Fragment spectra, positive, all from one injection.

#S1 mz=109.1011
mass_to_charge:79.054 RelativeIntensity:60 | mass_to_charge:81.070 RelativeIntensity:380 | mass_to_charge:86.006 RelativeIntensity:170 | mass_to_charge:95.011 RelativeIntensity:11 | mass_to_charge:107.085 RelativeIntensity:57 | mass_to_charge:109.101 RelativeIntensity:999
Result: The ion is C8H13+. May be an in-source fragment. Observed at 3.1 min.
Peak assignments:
109.101 C8H13+ (precursor)
81.070 C6H9+
79.054 C6H7+

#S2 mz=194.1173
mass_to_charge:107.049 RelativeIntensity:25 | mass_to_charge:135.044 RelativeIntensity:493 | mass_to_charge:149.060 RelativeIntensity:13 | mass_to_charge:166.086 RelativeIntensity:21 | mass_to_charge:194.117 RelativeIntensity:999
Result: The ion is C11H16NO2+. Observed at 3.4 min.
Peak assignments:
194.117 C11H16NO2+ (precursor)
166.086 C9H12NO2+
135.044 C8H7O2+
107.049 C7H7O+

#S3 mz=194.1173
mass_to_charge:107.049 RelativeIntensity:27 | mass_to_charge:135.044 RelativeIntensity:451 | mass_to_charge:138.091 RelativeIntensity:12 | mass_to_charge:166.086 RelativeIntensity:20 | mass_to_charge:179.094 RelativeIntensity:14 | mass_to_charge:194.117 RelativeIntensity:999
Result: The ion is C11H16NO2+. Observed at 3.5 min.
Peak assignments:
194.117 C11H16NO2+ (precursor)
166.086 C9H12NO2+
135.044 C8H7O2+
107.049 C7H7O+

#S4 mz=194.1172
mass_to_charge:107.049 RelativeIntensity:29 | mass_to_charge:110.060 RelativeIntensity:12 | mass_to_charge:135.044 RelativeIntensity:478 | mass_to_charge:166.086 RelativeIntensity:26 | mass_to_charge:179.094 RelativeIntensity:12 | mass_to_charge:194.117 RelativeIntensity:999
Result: The ion is C11H16NO2+. Observed at 3.8 min.
Peak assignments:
194.117 C11H16NO2+ (precursor)
166.086 C9H12NO2+
135.044 C8H7O2+
107.049 C7H7O+

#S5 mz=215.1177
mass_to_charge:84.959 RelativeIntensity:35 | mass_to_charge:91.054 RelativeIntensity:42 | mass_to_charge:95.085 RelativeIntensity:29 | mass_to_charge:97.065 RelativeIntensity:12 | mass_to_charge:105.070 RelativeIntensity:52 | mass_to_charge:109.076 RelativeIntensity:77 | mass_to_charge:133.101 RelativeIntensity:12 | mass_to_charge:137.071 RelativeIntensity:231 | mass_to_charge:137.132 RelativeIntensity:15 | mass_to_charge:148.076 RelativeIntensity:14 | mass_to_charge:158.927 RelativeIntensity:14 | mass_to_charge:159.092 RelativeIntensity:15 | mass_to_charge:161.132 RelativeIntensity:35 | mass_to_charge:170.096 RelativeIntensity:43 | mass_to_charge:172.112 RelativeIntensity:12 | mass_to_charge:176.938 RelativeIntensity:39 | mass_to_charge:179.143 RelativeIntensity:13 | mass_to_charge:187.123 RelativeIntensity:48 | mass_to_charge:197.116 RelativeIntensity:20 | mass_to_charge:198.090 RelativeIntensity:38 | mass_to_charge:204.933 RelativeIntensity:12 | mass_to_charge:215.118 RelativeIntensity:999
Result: Ion C13H15N2O+, likely [M+H]+ of C13H14N2O; structure open. Observed at 3.1 min.
Peak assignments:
215.118 C13H15N2O+ (precursor)
198.090 C13H12NO+
187.123 C12H15N2+
172.112 C12H14N+
170.096 C12H12N+
159.092 C10H11N2+
148.076 C9H10NO+
137.071 C7H9N2O+
133.101 C10H13+
109.076 C6H9N2+
105.070 C8H9+
97.065 C6H9O+
95.085 C7H11+
91.054 C7H7+

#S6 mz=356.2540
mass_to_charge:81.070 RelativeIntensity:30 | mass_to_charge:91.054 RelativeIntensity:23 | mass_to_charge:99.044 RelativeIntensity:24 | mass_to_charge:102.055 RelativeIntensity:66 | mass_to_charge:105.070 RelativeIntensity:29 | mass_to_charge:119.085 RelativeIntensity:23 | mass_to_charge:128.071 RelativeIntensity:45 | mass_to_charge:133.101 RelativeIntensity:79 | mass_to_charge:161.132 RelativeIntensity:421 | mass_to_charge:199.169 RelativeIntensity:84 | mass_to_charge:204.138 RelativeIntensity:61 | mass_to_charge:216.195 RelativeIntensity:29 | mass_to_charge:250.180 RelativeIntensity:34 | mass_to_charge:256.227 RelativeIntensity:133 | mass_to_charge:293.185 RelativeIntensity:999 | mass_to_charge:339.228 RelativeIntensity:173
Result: Best ion formula, uncertain: C18H34N3O4+. Observed at 4.0 min.
Peak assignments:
339.228 C18H31N2O4+
293.185 C16H25N2O3+
256.227 C15H30NO2+
199.169 C12H23O2+
161.132 C12H17+
133.101 C10H13+
128.071 C6H10NO2+
102.055 C4H8NO2+

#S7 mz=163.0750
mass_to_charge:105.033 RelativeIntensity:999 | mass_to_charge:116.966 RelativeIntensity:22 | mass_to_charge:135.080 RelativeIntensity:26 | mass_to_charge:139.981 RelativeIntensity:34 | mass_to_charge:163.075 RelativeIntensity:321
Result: The ion is C10H11O2+. Observed at 3.3 min.
Peak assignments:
163.075 C10H11O2+ (precursor)
105.033 C7H5O+

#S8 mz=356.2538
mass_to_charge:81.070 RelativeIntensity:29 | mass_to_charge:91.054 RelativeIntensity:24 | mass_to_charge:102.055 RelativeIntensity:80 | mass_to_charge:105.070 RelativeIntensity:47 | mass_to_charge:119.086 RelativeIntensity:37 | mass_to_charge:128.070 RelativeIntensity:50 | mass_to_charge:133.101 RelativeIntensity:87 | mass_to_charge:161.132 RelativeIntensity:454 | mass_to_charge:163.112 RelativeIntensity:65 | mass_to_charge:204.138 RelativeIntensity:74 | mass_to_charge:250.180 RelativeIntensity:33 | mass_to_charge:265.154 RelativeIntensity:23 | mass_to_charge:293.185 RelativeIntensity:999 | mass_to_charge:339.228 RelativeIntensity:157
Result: Ion C18H34N3O4+, likely [M+NH4]+ of C18H30N2O4; structure open. Observed at 4.2 min.
Peak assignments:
339.228 C18H31N2O4+
293.185 C16H25N2O3+
163.112 C11H15O+
161.132 C12H17+
133.101 C10H13+
128.070 C6H10NO2+
105.070 C8H9+
102.055 C4H8NO2+

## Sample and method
Source: Homo sapiens
MS platform: Q Exactive
This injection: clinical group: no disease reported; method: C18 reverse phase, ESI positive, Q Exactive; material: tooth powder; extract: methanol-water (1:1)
Title: phase2 1000 teeth
